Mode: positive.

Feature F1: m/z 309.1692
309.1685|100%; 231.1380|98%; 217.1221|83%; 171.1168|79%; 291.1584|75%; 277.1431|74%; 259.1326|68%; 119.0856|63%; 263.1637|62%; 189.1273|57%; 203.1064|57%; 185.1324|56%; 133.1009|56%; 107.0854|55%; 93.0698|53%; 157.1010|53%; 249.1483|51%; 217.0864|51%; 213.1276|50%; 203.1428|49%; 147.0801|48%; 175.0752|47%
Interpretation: Ion formula C17H25O5+; adduct and structure open. Elutes at 8.1 min.
Peaks: 93.0698 = C7H9+ | 107.0854 = C8H11+ | 119.0856 = C9H11+ | 147.0801 = C10H11O+ | 171.1168 = C13H15+ | 175.0752 = C11H11O2+ | 185.1324 = C14H17+ | 189.1273 = C13H17O+ | 203.1064 = C13H15O2+ | 203.1428 = C14H19O+ | 213.1276 = C15H17O+ loss of C2H8O4 | 217.1221 = C14H17O2+ loss of C3H8O3 | 231.1380 = C15H19O2+ loss of C2H6O3 | 249.1483 = C15H21O3+ loss of C2H4O2 | 259.1326 = C16H19O3+ loss of CH6O2 | 263.1637 = C16H23O3+ loss of CH2O2 | 277.1431 = C16H21O4+ loss of CH4O | 291.1584 = C17H23O4+ loss of H2O | 309.1685 = C17H25O5+ precursor

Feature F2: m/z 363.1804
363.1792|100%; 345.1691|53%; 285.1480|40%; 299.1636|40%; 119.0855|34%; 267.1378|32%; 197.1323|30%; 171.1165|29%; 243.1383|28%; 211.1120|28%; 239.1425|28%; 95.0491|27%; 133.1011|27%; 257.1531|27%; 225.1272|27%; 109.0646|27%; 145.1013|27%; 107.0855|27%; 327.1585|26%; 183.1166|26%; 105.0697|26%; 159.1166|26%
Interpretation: Ion formula C20H27O6+; adduct and structure open. Elutes at 8.0 min.
Peaks: 95.0491 = C6H7O+ | 105.0697 = C8H9+ | 107.0855 = C8H11+ | 109.0646 = C7H9O+ | 119.0855 = C9H11+ | 159.1166 = C12H15+ | 171.1165 = C13H15+ | 183.1166 = C14H15+ | 197.1323 = C15H17+ | 211.1120 = C15H15O+ | 225.1272 = C16H17O+ | 239.1425 = C17H19O+ | 243.1383 = C16H19O2+ | 257.1531 = C17H21O2+ | 267.1378 = C18H19O2+ loss of C2H8O4 | 285.1480 = C18H21O3+ loss of C2H6O3 | 299.1636 = C19H23O3+ loss of CH2O2 + H2O | 327.1585 = C20H23O4+ loss of 2 H2O | 345.1691 = C20H25O5+ loss of H2O | 363.1792 = C20H27O6+ precursor

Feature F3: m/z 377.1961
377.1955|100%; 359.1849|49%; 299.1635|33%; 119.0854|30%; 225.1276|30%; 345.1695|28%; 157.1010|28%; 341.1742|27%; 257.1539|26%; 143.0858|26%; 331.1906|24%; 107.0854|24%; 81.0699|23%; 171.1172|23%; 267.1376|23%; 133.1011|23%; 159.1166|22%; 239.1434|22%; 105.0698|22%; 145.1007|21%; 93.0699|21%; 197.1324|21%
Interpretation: Ion formula C21H29O6+; adduct and structure open. Elutes at 7.9 min.
Peaks: 81.0699 = C6H9+ | 93.0699 = C7H9+ | 105.0698 = C8H9+ | 107.0854 = C8H11+ | 119.0854 = C9H11+ | 143.0858 = C11H11+ | 159.1166 = C12H15+ | 171.1172 = C13H15+ | 197.1324 = C15H17+ | 225.1276 = C16H17O+ | 239.1434 = C17H19O+ | 257.1539 = C17H21O2+ | 267.1376 = C18H19O2+ | 299.1635 = C19H23O3+ loss of C2H6O3 | 331.1906 = C20H27O4+ loss of CH2O2 | 341.1742 = C21H25O4+ loss of 2 H2O | 345.1695 = C20H25O5+ loss of CH4O | 359.1849 = C21H27O5+ loss of H2O | 377.1955 = C21H29O6+ precursor

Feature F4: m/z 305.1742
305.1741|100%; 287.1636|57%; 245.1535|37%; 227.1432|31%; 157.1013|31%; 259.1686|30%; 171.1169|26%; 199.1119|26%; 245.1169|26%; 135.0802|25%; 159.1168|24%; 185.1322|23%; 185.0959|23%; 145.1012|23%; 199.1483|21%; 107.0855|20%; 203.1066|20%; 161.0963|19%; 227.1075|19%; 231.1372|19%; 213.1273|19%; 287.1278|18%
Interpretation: Ion formula C18H25O4+; adduct and structure open. Elutes at 8.0 min.
Peaks: 107.0855 = C8H11+ | 159.1168 = C12H15+ | 161.0963 = C11H13O+ | 171.1169 = C13H15+ | 185.0959 = C13H13O+ | 185.1322 = C14H17+ | 199.1119 = C14H15O+ | 199.1483 = C15H19+ | 203.1066 = C13H15O2+ | 213.1273 = C15H17O+ loss of C3H8O3 | 227.1075 = C15H15O2+ loss of C3H10O2 | 227.1432 = C16H19O+ loss of C2H6O3 | 231.1372 = C15H19O2+ loss of C3H6O2 | 245.1169 = C15H17O3+ loss of C3H8O | 245.1535 = C16H21O2+ loss of C2H4O2 | 259.1686 = C17H23O2+ loss of CH2O2 | 287.1636 = C18H23O3+ loss of H2O | 305.1741 = C18H25O4+ precursor

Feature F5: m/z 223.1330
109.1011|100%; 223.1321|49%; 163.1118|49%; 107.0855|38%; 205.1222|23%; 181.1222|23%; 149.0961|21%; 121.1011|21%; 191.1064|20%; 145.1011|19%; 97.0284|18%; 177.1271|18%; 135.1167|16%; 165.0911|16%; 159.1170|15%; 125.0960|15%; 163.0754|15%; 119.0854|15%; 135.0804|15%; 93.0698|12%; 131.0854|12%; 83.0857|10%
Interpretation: Ion C13H19O3+, likely [M+H]+ of C13H18O3; structure open. Elutes at 7.9 min.
Peaks: 83.0857 = C6H11+ | 93.0698 = C7H9+ | 97.0284 = C5H5O2+ | 107.0855 = C8H11+ | 109.1011 = C8H13+ | 119.0854 = C9H11+ | 121.1011 = C9H13+ | 125.0960 = C8H13O+ loss of C5H6O2 | 131.0854 = C10H11+ loss of C3H8O3 | 135.1167 = C10H15+ loss of C3H4O3 | 149.0961 = C10H13O+ loss of C3H6O2 | 159.1170 = C12H15+ loss of CH2O2 + H2O | 163.0754 = C10H11O2+ loss of C3H8O | 163.1118 = C11H15O+ loss of C2H4O2 | 165.0911 = C10H13O2+ loss of C3H6O | 177.1271 = C12H17O+ loss of CH2O2 | 181.1222 = C11H17O2+ loss of C2H2O | 191.1064 = C12H15O2+ loss of CH4O | 205.1222 = C13H17O2+ loss of H2O | 223.1321 = C13H19O3+ precursor

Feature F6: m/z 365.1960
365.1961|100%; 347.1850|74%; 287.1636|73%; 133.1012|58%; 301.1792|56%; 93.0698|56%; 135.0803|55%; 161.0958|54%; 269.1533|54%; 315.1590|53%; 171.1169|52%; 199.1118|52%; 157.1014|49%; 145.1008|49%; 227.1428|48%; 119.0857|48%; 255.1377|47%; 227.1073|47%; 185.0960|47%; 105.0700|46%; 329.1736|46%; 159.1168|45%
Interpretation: Ion formula C20H29O6+; adduct and structure open. Elutes at 7.9 min.
Peaks: 93.0698 = C7H9+ | 105.0700 = C8H9+ | 119.0857 = C9H11+ | 159.1168 = C12H15+ | 161.0958 = C11H13O+ | 171.1169 = C13H15+ | 185.0960 = C13H13O+ | 199.1118 = C14H15O+ | 227.1428 = C16H19O+ | 255.1377 = C17H19O2+ | 269.1533 = C18H21O2+ loss of C2H8O4 | 287.1636 = C18H23O3+ loss of C2H6O3 | 301.1792 = C19H25O3+ loss of CH2O2 + H2O | 315.1590 = C19H23O4+ loss of CH6O2 | 329.1736 = C20H25O4+ loss of 2 H2O | 347.1850 = C20H27O5+ loss of H2O | 365.1961 = C20H29O6+ precursor

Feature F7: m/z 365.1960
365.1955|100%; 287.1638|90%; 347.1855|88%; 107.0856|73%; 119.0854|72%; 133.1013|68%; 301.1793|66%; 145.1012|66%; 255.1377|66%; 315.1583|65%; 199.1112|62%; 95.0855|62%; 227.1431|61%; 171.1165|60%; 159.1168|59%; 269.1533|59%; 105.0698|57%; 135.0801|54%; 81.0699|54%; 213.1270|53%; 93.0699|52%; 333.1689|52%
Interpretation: Ion formula C20H29O6+; adduct and structure open. Elutes at 8.0 min.
Peaks: 81.0699 = C6H9+ | 93.0699 = C7H9+ | 95.0855 = C7H11+ | 105.0698 = C8H9+ | 107.0856 = C8H11+ | 119.0854 = C9H11+ | 159.1168 = C12H15+ | 171.1165 = C13H15+ | 199.1112 = C14H15O+ | 213.1270 = C15H17O+ | 227.1431 = C16H19O+ | 255.1377 = C17H19O2+ | 269.1533 = C18H21O2+ loss of C2H8O4 | 287.1638 = C18H23O3+ loss of C2H6O3 | 301.1793 = C19H25O3+ loss of CH2O2 + H2O | 315.1583 = C19H23O4+ loss of CH6O2 | 333.1689 = C19H25O5+ loss of CH4O | 347.1855 = C20H27O5+ loss of H2O | 365.1955 = C20H29O6+ precursor

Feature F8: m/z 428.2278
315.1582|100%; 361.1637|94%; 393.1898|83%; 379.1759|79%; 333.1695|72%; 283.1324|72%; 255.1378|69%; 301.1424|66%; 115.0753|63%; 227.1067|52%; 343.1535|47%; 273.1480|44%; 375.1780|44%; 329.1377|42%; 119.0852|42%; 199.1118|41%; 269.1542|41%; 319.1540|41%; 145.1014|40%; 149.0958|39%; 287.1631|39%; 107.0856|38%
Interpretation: Ion C21H34NO8+, likely [M+NH4]+ of C21H30O8; structure open. Elutes at 7.9 min.
Peaks: 107.0856 = C8H11+ | 115.0753 = C6H11O2+ | 119.0852 = C9H11+ | 149.0958 = C10H13O+ | 199.1118 = C14H15O+ | 227.1067 = C15H15O2+ | 269.1542 = C18H21O2+ | 283.1324 = C18H19O3+ | 287.1631 = C18H23O3+ | 301.1424 = C18H21O4+ | 315.1582 = C19H23O4+ | 319.1540 = C18H23O5+ | 329.1377 = C19H21O5+ loss of C2H13NO3 | 333.1695 = C19H25O5+ loss of C2H9NO3 | 343.1535 = C20H23O5+ loss of CH11NO3 | 361.1637 = C20H25O6+ loss of CH9NO2 | 379.1759 = C20H27O7+ loss of CH7NO | 393.1898 = C21H29O7+ loss of H2O + NH3

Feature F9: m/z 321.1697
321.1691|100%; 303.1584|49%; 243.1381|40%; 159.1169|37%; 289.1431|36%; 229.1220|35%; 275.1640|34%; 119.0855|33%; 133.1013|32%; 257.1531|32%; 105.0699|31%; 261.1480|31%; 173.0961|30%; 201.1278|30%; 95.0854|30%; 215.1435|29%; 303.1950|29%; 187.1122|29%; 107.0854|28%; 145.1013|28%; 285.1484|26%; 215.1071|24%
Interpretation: Ion C18H25O5+, likely [M+H]+ of C18H24O5; structure open. Elutes at 8.2 min.
Peaks: 95.0854 = C7H11+ | 105.0699 = C8H9+ | 107.0854 = C8H11+ | 119.0855 = C9H11+ | 159.1169 = C12H15+ | 173.0961 = C12H13O+ | 187.1122 = C13H15O+ | 201.1278 = C14H17O+ | 215.1071 = C14H15O2+ | 215.1435 = C15H19O+ | 229.1220 = C15H17O2+ loss of C3H8O3 | 243.1381 = C16H19O2+ loss of C2H6O3 | 257.1531 = C17H21O2+ loss of CH2O2 + H2O | 261.1480 = C16H21O3+ loss of C2H4O2 | 275.1640 = C17H23O3+ loss of CH2O2 | 285.1484 = C18H21O3+ loss of 2 H2O | 289.1431 = C17H21O4+ loss of CH4O | 303.1584 = C18H23O4+ loss of H2O | 321.1691 = C18H25O5+ precursor

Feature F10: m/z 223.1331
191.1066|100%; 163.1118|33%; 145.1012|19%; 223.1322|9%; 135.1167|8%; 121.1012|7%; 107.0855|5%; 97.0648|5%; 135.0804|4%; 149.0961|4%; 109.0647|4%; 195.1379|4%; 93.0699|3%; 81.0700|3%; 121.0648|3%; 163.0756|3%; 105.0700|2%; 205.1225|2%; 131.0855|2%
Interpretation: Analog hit: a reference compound | CCC1CC2C(=O)CCC2C(C(=O)N=C(C(=O)O)C(C)CC)C1 | [M+H]+ | delta -99.0684 | -C5H9NO. So [M+H]+ of C13H18O3. Most simply a valine-size residue removed, position undetermined. The link is tentative. Elutes at 8.2 min.
Peaks: 81.0700 = C6H9+ | 93.0699 = C7H9+ | 105.0700 = C8H9+ | 107.0855 = C8H11+ | 109.0647 = C7H9O+ | 121.0648 = C8H9O+ | 121.1012 = C9H13+ | 135.1167 = C10H15+ loss of C3H4O3 | 163.1118 = C11H15O+ loss of C2H4O2 | 191.1066 = C12H15O2+ loss of CH4O | 205.1225 = C13H17O2+ loss of H2O | 223.1322 = C13H19O3+ precursor

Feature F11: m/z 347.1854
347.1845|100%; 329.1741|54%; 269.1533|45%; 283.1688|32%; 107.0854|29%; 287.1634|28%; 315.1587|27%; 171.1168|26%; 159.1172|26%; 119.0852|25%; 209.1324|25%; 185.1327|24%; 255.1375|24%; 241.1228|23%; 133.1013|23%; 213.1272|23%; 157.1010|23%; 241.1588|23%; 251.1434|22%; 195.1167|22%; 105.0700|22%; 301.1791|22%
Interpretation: Ion formula C20H27O5+; adduct and structure open. Elutes at 7.9 min.
Peaks: 105.0700 = C8H9+ | 107.0854 = C8H11+ | 119.0852 = C9H11+ | 159.1172 = C12H15+ | 171.1168 = C13H15+ | 185.1327 = C14H17+ | 195.1167 = C15H15+ | 209.1324 = C16H17+ | 213.1272 = C15H17O+ | 241.1228 = C16H17O2+ | 241.1588 = C17H21O+ | 251.1434 = C18H19O+ loss of C2H8O4 | 255.1375 = C17H19O2+ loss of C3H8O3 | 269.1533 = C18H21O2+ loss of C2H6O3 | 283.1688 = C19H23O2+ loss of CH2O2 + H2O | 287.1634 = C18H23O3+ loss of C2H4O2 | 301.1791 = C19H25O3+ loss of CH2O2 | 315.1587 = C19H23O4+ loss of CH4O | 329.1741 = C20H25O4+ loss of H2O | 347.1845 = C20H27O5+ precursor

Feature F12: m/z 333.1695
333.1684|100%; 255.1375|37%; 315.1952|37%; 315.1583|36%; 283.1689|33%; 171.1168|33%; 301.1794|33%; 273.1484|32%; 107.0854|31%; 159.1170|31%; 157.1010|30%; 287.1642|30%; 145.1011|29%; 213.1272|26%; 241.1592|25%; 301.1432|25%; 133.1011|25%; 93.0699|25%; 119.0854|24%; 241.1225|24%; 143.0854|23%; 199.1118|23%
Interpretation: Ion formula C19H25O5+; adduct and structure open. Elutes at 8.0 min.
Peaks: 93.0699 = C7H9+ | 107.0854 = C8H11+ | 119.0854 = C9H11+ | 143.0854 = C11H11+ | 159.1170 = C12H15+ | 171.1168 = C13H15+ | 199.1118 = C14H15O+ | 213.1272 = C15H17O+ | 241.1225 = C16H17O2+ loss of C3H8O3 | 241.1592 = C17H21O+ loss of C2H4O4 | 255.1375 = C17H19O2+ loss of C2H6O3 | 273.1484 = C17H21O3+ loss of C2H4O2 | 287.1642 = C18H23O3+ loss of CH2O2 | 301.1432 = C18H21O4+ loss of CH4O | 315.1583 = C19H23O4+ loss of H2O | 333.1684 = C19H25O5+ precursor

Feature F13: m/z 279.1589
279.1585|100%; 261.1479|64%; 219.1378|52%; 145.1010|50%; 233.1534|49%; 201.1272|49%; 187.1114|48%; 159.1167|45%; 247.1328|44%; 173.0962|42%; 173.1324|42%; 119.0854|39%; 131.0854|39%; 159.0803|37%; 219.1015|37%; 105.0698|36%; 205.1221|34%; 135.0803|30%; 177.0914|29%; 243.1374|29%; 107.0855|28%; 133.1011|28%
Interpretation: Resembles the [M+H]+ spectrum of parthenolide (C=C1C(=O)OC2C1CCC(C)=CCCC1(C)OC21, m/z 249.1485); the precursor differs by +CH2O. That gives C16H22O4 ([M+H]+). The link is tentative. Elutes at 7.9 min.
Peaks: 105.0698 = C8H9+ | 107.0855 = C8H11+ | 119.0854 = C9H11+ | 131.0854 = C10H11+ | 159.0803 = C11H11O+ | 159.1167 = C12H15+ | 173.0962 = C12H13O+ | 177.0914 = C11H13O2+ | 187.1114 = C13H15O+ loss of C3H8O3 | 201.1272 = C14H17O+ loss of C2H6O3 | 205.1221 = C13H17O2+ loss of C3H6O2 | 219.1015 = C13H15O3+ loss of C3H8O | 219.1378 = C14H19O2+ loss of C2H4O2 | 233.1534 = C15H21O2+ loss of CH2O2 | 243.1374 = C16H19O2+ loss of 2 H2O | 261.1479 = C16H21O3+ loss of H2O | 279.1585 = C16H23O4+ precursor

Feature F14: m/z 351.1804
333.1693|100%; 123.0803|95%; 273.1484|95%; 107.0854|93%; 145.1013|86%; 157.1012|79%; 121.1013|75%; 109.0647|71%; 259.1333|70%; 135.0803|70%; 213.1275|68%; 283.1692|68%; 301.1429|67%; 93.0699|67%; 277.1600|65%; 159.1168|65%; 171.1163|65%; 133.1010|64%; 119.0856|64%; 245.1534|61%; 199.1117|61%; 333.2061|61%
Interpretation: Ion C19H27O6+, likely [M+H]+ of C19H26O6; structure open. Elutes at 8.0 min.
Peaks: 93.0699 = C7H9+ | 107.0854 = C8H11+ | 109.0647 = C7H9O+ | 119.0856 = C9H11+ | 121.1013 = C9H13+ | 123.0803 = C8H11O+ | 159.1168 = C12H15+ | 171.1163 = C13H15+ | 199.1117 = C14H15O+ | 213.1275 = C15H17O+ | 245.1534 = C16H21O2+ | 259.1333 = C16H19O3+ loss of C3H8O3 | 273.1484 = C17H21O3+ loss of C2H6O3 | 301.1429 = C18H21O4+ loss of CH6O2 | 333.1693 = C19H25O5+ loss of H2O

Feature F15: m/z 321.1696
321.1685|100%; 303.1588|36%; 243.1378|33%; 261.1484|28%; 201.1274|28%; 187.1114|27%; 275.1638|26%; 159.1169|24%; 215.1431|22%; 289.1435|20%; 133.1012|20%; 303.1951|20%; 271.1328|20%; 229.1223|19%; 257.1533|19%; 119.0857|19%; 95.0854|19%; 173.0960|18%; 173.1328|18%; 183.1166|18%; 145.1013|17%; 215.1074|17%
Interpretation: Ion C18H25O5+, likely [M+H]+ of C18H24O5; structure open. Elutes at 7.9 min.
Peaks: 95.0854 = C7H11+ | 119.0857 = C9H11+ | 159.1169 = C12H15+ | 173.0960 = C12H13O+ | 173.1328 = C13H17+ | 183.1166 = C14H15+ | 187.1114 = C13H15O+ | 201.1274 = C14H17O+ | 215.1074 = C14H15O2+ | 215.1431 = C15H19O+ | 229.1223 = C15H17O2+ loss of C3H8O3 | 243.1378 = C16H19O2+ loss of C2H6O3 | 257.1533 = C17H21O2+ loss of CH2O2 + H2O | 261.1484 = C16H21O3+ loss of C2H4O2 | 271.1328 = C17H19O3+ loss of CH6O2 | 275.1638 = C17H23O3+ loss of CH2O2 | 289.1435 = C17H21O4+ loss of CH4O | 303.1588 = C18H23O4+ loss of H2O | 321.1685 = C18H25O5+ precursor

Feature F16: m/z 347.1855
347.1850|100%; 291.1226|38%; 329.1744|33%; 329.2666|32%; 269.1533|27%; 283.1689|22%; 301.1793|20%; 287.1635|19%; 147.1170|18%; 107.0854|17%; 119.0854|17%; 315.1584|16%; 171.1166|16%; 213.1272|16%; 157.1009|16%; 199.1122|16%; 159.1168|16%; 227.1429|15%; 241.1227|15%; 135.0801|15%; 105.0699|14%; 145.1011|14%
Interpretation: Ion formula C20H27O5+; adduct and structure open. Elutes at 8.0 min.
Peaks: 105.0699 = C8H9+ | 107.0854 = C8H11+ | 119.0854 = C9H11+ | 147.1170 = C11H15+ | 159.1168 = C12H15+ | 171.1166 = C13H15+ | 199.1122 = C14H15O+ | 213.1272 = C15H17O+ | 227.1429 = C16H19O+ | 241.1227 = C16H17O2+ | 269.1533 = C18H21O2+ loss of C2H6O3 | 283.1689 = C19H23O2+ loss of CH2O2 + H2O | 287.1635 = C18H23O3+ loss of C2H4O2 | 291.1226 = C16H19O5+ loss of C4H8 | 301.1793 = C19H25O3+ loss of CH2O2 | 315.1584 = C19H23O4+ loss of CH4O | 329.1744 = C20H25O4+ loss of H2O | 347.1850 = C20H27O5+ precursor

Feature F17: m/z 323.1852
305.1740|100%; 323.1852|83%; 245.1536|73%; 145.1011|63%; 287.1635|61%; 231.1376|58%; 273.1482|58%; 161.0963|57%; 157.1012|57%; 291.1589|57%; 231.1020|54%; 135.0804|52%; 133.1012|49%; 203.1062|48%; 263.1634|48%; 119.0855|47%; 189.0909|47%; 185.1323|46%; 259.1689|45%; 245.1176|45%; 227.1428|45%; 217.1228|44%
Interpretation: Ion formula C18H27O5+; adduct and structure open. Elutes at 8.0 min.
Peaks: 119.0855 = C9H11+ | 161.0963 = C11H13O+ | 185.1323 = C14H17+ | 189.0909 = C12H13O2+ | 203.1062 = C13H15O2+ | 217.1228 = C14H17O2+ | 227.1428 = C16H19O+ loss of C2H8O4 | 231.1376 = C15H19O2+ loss of C3H8O3 | 245.1176 = C15H17O3+ loss of C3H10O2 | 245.1536 = C16H21O2+ loss of C2H6O3 | 259.1689 = C17H23O2+ loss of CH2O2 + H2O | 263.1634 = C16H23O3+ loss of C2H4O2 | 273.1482 = C17H21O3+ loss of CH6O2 | 287.1635 = C18H23O3+ loss of 2 H2O | 291.1589 = C17H23O4+ loss of CH4O | 305.1740 = C18H25O4+ loss of H2O | 323.1852 = C18H27O5+ precursor

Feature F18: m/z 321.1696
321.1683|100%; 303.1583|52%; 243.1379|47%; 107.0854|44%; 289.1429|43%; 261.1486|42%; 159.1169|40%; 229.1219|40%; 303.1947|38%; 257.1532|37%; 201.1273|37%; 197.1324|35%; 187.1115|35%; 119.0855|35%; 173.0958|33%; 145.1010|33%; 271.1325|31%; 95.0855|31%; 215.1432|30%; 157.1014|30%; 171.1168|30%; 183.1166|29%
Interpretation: Ion C18H25O5+, likely [M+H]+ of C18H24O5; structure open. Elutes at 8.1 min.
Peaks: 95.0855 = C7H11+ | 107.0854 = C8H11+ | 119.0855 = C9H11+ | 159.1169 = C12H15+ | 171.1168 = C13H15+ | 173.0958 = C12H13O+ | 183.1166 = C14H15+ | 187.1115 = C13H15O+ | 197.1324 = C15H17+ | 201.1273 = C14H17O+ | 215.1432 = C15H19O+ | 229.1219 = C15H17O2+ loss of C3H8O3 | 243.1379 = C16H19O2+ loss of C2H6O3 | 257.1532 = C17H21O2+ loss of CH2O2 + H2O | 261.1486 = C16H21O3+ loss of C2H4O2 | 271.1325 = C17H19O3+ loss of CH6O2 | 289.1429 = C17H21O4+ loss of CH4O | 303.1583 = C18H23O4+ loss of H2O | 321.1683 = C18H25O5+ precursor

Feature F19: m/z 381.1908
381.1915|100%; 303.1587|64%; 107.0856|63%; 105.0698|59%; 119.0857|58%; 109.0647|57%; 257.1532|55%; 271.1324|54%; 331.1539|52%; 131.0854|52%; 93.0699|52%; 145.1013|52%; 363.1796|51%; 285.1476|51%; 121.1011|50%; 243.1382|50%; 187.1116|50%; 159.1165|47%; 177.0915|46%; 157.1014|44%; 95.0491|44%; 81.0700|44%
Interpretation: Ion C20H29O7+, likely [M+H]+ of C20H28O7; structure open. Elutes at 7.9 min.
Peaks: 81.0700 = C6H9+ | 93.0699 = C7H9+ | 95.0491 = C6H7O+ | 105.0698 = C8H9+ | 107.0856 = C8H11+ | 109.0647 = C7H9O+ | 119.0857 = C9H11+ | 121.1011 = C9H13+ | 131.0854 = C10H11+ | 159.1165 = C12H15+ | 177.0915 = C11H13O2+ | 187.1116 = C13H15O+ | 243.1382 = C16H19O2+ | 257.1532 = C17H21O2+ | 271.1324 = C17H19O3+ | 285.1476 = C18H21O3+ loss of C2H8O4 | 303.1587 = C18H23O4+ loss of C2H6O3 | 331.1539 = C19H23O5+ loss of CH6O2 | 363.1796 = C20H27O6+ loss of H2O | 381.1915 = C20H29O7+ precursor

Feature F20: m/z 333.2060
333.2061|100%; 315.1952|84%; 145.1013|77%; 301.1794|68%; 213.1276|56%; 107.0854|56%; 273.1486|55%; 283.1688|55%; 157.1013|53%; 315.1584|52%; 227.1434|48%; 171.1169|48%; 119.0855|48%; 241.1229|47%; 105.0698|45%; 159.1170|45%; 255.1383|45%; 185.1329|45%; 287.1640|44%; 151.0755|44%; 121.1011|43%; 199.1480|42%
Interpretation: Ion formula C20H29O4+; adduct and structure open. Elutes at 8.2 min.
Peaks: 105.0698 = C8H9+ | 107.0854 = C8H11+ | 119.0855 = C9H11+ | 121.1011 = C9H13+ | 151.0755 = C9H11O2+ | 159.1170 = C12H15+ | 171.1169 = C13H15+ | 185.1329 = C14H17+ | 199.1480 = C15H19+ | 213.1276 = C15H17O+ | 227.1434 = C16H19O+ | 255.1383 = C17H19O2+ loss of C3H10O2 | 273.1486 = C17H21O3+ loss of C3H8O | 283.1688 = C19H23O2+ loss of CH6O2 | 287.1640 = C18H23O3+ loss of C2H6O | 301.1794 = C19H25O3+ loss of CH4O | 315.1952 = C20H27O3+ loss of H2O | 333.2061 = C20H29O4+ precursor

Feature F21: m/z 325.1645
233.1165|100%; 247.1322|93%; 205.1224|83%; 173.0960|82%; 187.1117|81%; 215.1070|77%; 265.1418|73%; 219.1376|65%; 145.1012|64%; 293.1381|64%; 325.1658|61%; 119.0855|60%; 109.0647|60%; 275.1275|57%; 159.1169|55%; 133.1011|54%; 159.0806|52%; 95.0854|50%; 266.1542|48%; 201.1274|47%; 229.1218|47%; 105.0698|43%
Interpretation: Ion C17H25O6+, likely [M+H]+ of C17H24O6; structure open. Elutes at 8.0 min.
Peaks: 95.0854 = C7H11+ | 105.0698 = C8H9+ | 109.0647 = C7H9O+ | 119.0855 = C9H11+ | 159.0806 = C11H11O+ | 159.1169 = C12H15+ | 173.0960 = C12H13O+ | 187.1117 = C13H15O+ | 201.1274 = C14H17O+ | 205.1224 = C13H17O2+ | 215.1070 = C14H15O2+ | 219.1376 = C14H19O2+ | 229.1218 = C15H17O2+ loss of C2H8O4 | 233.1165 = C14H17O3+ loss of C3H8O3 | 247.1322 = C15H19O3+ loss of C2H6O3 | 275.1275 = C16H19O4+ loss of CH6O2 | 293.1381 = C16H21O5+ loss of CH4O | 325.1658 = C17H25O6+ precursor

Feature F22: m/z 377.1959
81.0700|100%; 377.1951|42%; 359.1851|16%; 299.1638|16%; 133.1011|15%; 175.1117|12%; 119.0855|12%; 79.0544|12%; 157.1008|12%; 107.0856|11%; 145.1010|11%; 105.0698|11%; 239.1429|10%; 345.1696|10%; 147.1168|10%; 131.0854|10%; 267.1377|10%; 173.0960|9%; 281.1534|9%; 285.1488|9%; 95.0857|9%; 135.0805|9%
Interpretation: Ion formula C21H29O6+; adduct and structure open. Elutes at 8.1 min.
Peaks: 79.0544 = C6H7+ | 81.0700 = C6H9+ | 95.0857 = C7H11+ | 105.0698 = C8H9+ | 107.0856 = C8H11+ | 119.0855 = C9H11+ | 131.0854 = C10H11+ | 147.1168 = C11H15+ | 173.0960 = C12H13O+ | 175.1117 = C12H15O+ | 239.1429 = C17H19O+ | 267.1377 = C18H19O2+ | 281.1534 = C19H21O2+ loss of C2H8O4 | 285.1488 = C18H21O3+ loss of C3H8O3 | 299.1638 = C19H23O3+ loss of C2H6O3 | 345.1696 = C20H25O5+ loss of CH4O | 359.1851 = C21H27O5+ loss of H2O | 377.1951 = C21H29O6+ precursor

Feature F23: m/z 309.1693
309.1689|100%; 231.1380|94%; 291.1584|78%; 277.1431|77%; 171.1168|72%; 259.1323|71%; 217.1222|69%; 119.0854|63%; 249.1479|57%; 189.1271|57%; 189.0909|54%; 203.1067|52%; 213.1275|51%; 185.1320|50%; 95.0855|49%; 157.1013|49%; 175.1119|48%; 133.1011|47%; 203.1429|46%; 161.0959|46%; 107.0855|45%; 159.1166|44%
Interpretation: Ion formula C17H25O5+; adduct and structure open. Elutes at 8.0 min.
Peaks: 95.0855 = C7H11+ | 107.0855 = C8H11+ | 119.0854 = C9H11+ | 159.1166 = C12H15+ | 161.0959 = C11H13O+ | 171.1168 = C13H15+ | 175.1119 = C12H15O+ | 185.1320 = C14H17+ | 189.0909 = C12H13O2+ | 189.1271 = C13H17O+ | 203.1067 = C13H15O2+ | 203.1429 = C14H19O+ | 213.1275 = C15H17O+ loss of C2H8O4 | 217.1222 = C14H17O2+ loss of C3H8O3 | 231.1380 = C15H19O2+ loss of C2H6O3 | 249.1479 = C15H21O3+ loss of C2H4O2 | 259.1323 = C16H19O3+ loss of CH6O2 | 277.1431 = C16H21O4+ loss of CH4O | 291.1584 = C17H23O4+ loss of H2O | 309.1689 = C17H25O5+ precursor

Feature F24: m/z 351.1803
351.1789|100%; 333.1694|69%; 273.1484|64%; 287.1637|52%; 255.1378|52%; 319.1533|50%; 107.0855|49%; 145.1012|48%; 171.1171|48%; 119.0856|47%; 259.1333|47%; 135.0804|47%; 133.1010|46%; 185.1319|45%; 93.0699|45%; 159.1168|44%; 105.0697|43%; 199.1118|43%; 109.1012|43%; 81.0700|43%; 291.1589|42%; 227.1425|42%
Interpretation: Ion formula C19H27O6+; adduct and structure open. Elutes at 7.9 min.
Peaks: 81.0700 = C6H9+ | 93.0699 = C7H9+ | 105.0697 = C8H9+ | 107.0855 = C8H11+ | 109.1012 = C8H13+ | 119.0856 = C9H11+ | 159.1168 = C12H15+ | 171.1171 = C13H15+ | 185.1319 = C14H17+ | 199.1118 = C14H15O+ | 227.1425 = C16H19O+ | 255.1378 = C17H19O2+ loss of C2H8O4 | 259.1333 = C16H19O3+ loss of C3H8O3 | 273.1484 = C17H21O3+ loss of C2H6O3 | 287.1637 = C18H23O3+ loss of CH2O2 + H2O | 291.1589 = C17H23O4+ loss of C2H4O2 | 319.1533 = C18H23O5+ loss of CH4O | 333.1694 = C19H25O5+ loss of H2O | 351.1789 = C19H27O6+ precursor

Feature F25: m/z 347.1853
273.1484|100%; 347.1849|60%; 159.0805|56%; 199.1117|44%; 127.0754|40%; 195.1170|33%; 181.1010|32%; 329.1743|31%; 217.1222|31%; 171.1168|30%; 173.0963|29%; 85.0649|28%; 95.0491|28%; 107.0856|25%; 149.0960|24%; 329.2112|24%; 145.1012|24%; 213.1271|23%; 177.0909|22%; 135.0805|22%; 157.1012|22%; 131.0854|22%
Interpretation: Ion formula C20H27O5+; adduct and structure open. Elutes at 8.1 min.
Peaks: 85.0649 = C5H9O+ | 95.0491 = C6H7O+ | 107.0856 = C8H11+ | 127.0754 = C7H11O2+ | 131.0854 = C10H11+ | 149.0960 = C10H13O+ | 159.0805 = C11H11O+ | 171.1168 = C13H15+ | 173.0963 = C12H13O+ | 177.0909 = C11H13O2+ | 181.1010 = C14H13+ | 195.1170 = C15H15+ | 199.1117 = C14H15O+ | 213.1271 = C15H17O+ | 217.1222 = C14H17O2+ | 273.1484 = C17H21O3+ loss of C3H6O2 | 329.1743 = C20H25O4+ loss of H2O | 347.1849 = C20H27O5+ precursor

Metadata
Source given for the study: environmental samples
MS platform: Q Exactive
Preparation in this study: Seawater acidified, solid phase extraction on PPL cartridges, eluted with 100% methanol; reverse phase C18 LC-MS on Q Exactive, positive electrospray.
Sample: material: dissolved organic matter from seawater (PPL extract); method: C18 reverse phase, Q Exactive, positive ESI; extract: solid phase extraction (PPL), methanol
Study: Lab ETNP 2017 and 2018
Tags: DOM, marine metabolomes
MassIVE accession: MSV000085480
